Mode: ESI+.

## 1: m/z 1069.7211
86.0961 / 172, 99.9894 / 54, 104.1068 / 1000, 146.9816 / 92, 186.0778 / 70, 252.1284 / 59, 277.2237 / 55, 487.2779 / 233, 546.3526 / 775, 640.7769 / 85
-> The ion is C52H108N2NaO14P2+. Class: Glycerophospholipids. Retention time: 495 s.
Peak assignments: 277.2237 C15H30N2NaO+; 146.9816 C2H5NaO4P+; 104.1068 C5H14NO+; 86.0961 C5H12N+

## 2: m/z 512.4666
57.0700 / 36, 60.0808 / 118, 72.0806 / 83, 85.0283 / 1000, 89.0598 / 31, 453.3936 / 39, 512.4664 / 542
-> Lipid: CAR 24:0 (C31H61NO4, [M+H]+). Retention time: 498 s.
Peak assignments: 512.4664 precursor; 85.0283 C4H5O2+; 72.0806 C4H10N+; 60.0808 C3H10N+

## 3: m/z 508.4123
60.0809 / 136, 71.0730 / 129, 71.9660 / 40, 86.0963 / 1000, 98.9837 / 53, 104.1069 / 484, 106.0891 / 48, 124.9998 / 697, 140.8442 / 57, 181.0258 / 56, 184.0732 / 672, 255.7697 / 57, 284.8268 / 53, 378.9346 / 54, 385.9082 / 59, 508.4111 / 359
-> The ion is C27H59NO5P+. Retention time: 504 s.
Peak assignments: 508.4111 precursor; 184.0732 C5H15NO4P+; 181.0258 C5H10O5P+; 124.9998 C2H6O4P+; 104.1069 C5H14NO+; 98.9837 H4O4P+; 86.0963 C5H12N+; 60.0809 C3H10N+
Structure candidates, most likely first: CCCCCCCCCCCCCCCCCCCC(CO[P+]([O-])(O)OCC[N+](C)(C)C)OC as [M+H]+: 0.24; CCCCCCCCCCCCCCCCCCCCC(O)COP(=O)(O)OCC[N+](C)(C)C as [M+H]+: 0.10; CCCCCCCCCCCCCCCCOCC(COP(=O)([O-])OCC[N+](C)(C)C)C(C)C as [M+H]+: 0.05; not listed: 0.61

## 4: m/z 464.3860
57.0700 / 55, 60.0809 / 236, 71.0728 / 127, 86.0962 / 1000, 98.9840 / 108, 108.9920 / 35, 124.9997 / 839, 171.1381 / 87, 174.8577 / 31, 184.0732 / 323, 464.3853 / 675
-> The ion is C25H55NO4P+. Retention time: 517 s.
Peak assignments: 464.3853 precursor; 184.0732 C5H15NO4P+; 124.9997 C2H6O4P+; 98.9840 H4O4P+; 86.0962 C5H12N+; 60.0809 C3H10N+; 57.0700 C4H9+

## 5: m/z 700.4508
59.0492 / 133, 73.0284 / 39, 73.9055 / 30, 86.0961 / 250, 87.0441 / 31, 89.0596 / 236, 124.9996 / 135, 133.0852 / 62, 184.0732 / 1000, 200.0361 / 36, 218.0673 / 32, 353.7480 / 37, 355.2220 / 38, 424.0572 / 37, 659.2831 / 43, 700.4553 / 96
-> The ion is C35H68NNaO9P+. Class: Glycerophospholipids. This ion alone may not settle the call. Retention time: 518 s.
Peak assignments: 700.4553 precursor; 86.0961 C5H12N+; 59.0492 C3H7O+

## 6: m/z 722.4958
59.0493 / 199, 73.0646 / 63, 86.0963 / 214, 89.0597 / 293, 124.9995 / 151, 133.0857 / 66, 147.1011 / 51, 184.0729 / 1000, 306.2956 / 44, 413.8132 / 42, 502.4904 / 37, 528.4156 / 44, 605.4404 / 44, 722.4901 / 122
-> Lipid PC 29:1;O2 (C37H72NO10P, [M+H]+); chains and positions are not fixed. Retention time: 520 s.
Peak assignments: 722.4901 precursor; 605.4404 C36H61O7+ loss of CH12NO3P; 528.4156 C30H59NO4P+ loss of C7H14O6; 184.0729 C5H15NO4P+; 147.1011 C7H15O3+; 124.9995 C2H6O4P+; 86.0963 C5H12N+; 73.0646 C4H9O+; 59.0493 C3H7O+

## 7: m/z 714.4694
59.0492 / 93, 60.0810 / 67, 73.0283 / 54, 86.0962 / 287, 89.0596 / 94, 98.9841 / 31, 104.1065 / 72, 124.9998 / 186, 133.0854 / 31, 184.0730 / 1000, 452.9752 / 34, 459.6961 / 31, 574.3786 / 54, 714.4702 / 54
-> The ion is C38H69NO9P+. Class: Glycerophospholipids. Retention time: 525 s.
Peak assignments: 714.4702 precursor; 184.0730 C5H15NO4P+; 124.9998 C2H6O4P+; 104.1065 C5H14NO+; 86.0962 C5H12N+; 73.0283 C3H5O2+; 60.0810 C3H10N+; 59.0492 C3H7O+

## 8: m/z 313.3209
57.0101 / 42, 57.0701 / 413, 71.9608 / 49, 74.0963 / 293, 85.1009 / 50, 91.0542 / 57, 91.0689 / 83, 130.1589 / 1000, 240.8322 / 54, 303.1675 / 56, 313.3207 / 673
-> Likely formula C19H40N2O ([M+H]+, ion C19H41N2O+). Class: Organic carbonic acids and derivatives. Retention time: 527 s.
Peak assignments: 313.3207 precursor; 130.1589 C8H20N+ loss of C11H21NO; 91.0542 C7H7+; 85.1009 C6H13+; 74.0963 C4H12N+; 57.0701 C4H9+
Structure candidates for C19H40N2O [M+H]+, most likely first: 1,1-dibutyl-3-decylurea, CCCCCCCCCCNC(=O)N(CCCC)CCCC: 0.28; not listed: 0.72

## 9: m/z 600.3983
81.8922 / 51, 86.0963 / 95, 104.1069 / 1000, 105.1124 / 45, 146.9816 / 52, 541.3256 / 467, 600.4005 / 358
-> Likely formula C30H60NO7P ([M+Na]+, ion C30H60NNaO7P+). Class: Glycerophospholipids. Retention time: 529 s.
Peak assignments: 600.4005 precursor; 541.3256 C27H51NaO7P+ loss of C3H9N; 146.9816 C2H5NaO4P+; 104.1069 C5H14NO+; 86.0963 C5H12N+

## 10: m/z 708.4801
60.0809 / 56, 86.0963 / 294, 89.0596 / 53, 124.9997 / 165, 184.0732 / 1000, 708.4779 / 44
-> The ion is C36H71NO10P+. Class: Glycerophospholipids. Retention time: 542 s.
Peak assignments: 708.4779 precursor; 184.0732 C5H15NO4P+; 124.9997 C2H6O4P+; 86.0963 C5H12N+; 60.0809 C3H10N+

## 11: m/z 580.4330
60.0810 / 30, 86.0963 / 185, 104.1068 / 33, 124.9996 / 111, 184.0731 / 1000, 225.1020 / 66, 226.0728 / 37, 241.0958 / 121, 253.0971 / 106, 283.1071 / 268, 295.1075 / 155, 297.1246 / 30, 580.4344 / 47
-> LPC 22:0, C30H62NO7P, [M+H]+; lysophosphatidylcholine by its class-specific fragments. Retention time: 550 s.
Peak assignments: 580.4344 precursor; 184.0731 C5H15NO4P+; 124.9996 C2H6O4P+; 86.0963 C5H12N+

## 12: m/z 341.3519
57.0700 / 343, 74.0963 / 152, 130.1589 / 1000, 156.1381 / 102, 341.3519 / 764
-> Likely formula C21H44N2O ([M+H]+, ion C21H45N2O+). Retention time: 552 s.
Peak assignments: 341.3519 precursor; 156.1381 C9H18NO+ loss of C12H27N; 130.1589 C8H20N+; 74.0963 C4H12N+; 57.0700 C4H9+
Structure candidates for C21H44N2O [M+H]+, most likely first: 1,1-dibutyl-3-dodecylurea, CCCCCCCCCCCCNC(=O)N(CCCC)CCCC: 0.48; not listed: 0.52

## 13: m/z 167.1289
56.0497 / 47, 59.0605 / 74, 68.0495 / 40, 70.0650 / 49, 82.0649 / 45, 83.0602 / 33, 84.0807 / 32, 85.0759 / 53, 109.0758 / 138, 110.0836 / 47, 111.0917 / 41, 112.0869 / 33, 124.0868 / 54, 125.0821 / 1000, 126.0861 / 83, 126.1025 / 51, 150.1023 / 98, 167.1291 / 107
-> The ion is C8H15N4+. Retention time: 582 s.
Peak assignments: 167.1291 precursor; 150.1023 C8H12N3+ loss of NH3; 126.1025 C6H12N3+ loss of C2H3N; 125.0821 C5H9N4+ loss of C3H6; 124.0868 C6H10N3+ loss of C2H5N; 111.0917 C6H11N2+ loss of C2H4N2; 109.0758 C6H9N2+ loss of C2H6N2; 85.0759 C4H9N2+ loss of C4H6N2; 82.0649 C5H8N+ loss of C3H7N3; 70.0650 C4H8N+ loss of C4H7N3; 68.0495 C4H6N+ loss of C4H9N3; 59.0605 C2H7N2+ loss of C6H8N2; 56.0497 C3H6N+ loss of C5H9N3

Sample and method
Source: Mus musculus
Acquired on: Q Exactive
Extract: 70% methanol
Material: blood serum
Genotype: wild type
Project: BAAT knockout mouse metabolome
Accession: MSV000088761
